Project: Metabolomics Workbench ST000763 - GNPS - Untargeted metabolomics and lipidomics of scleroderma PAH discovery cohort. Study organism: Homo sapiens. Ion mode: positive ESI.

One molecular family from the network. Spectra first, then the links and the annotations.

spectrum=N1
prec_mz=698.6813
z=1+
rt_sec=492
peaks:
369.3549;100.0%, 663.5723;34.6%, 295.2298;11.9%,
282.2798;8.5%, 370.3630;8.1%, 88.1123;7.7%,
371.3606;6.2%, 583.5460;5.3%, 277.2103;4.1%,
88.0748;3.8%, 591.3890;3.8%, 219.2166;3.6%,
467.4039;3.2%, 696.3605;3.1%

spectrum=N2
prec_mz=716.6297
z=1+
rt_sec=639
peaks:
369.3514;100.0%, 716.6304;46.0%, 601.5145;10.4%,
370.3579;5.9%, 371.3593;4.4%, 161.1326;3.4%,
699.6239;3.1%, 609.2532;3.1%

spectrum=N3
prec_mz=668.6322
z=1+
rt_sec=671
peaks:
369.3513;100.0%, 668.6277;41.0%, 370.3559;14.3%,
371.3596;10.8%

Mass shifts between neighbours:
N2 - N3: 47.9975 (+C4)
N1 - N3: 30.0491 (+C2H6)

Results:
N3: CE 18:1, C45H78O2, [M+NH4]+; cholesteryl ester by its class-specific fragments. The chain is known only by its carbons and double bonds.
N2: [M+NH4]+ of CE 22:5, C49H78O2 (rule-based lipid annotation).
N1: Fragments are those of a cholesteryl ester. Mass fits CE 20:0, C47H84O2, as [M+NH4]+.
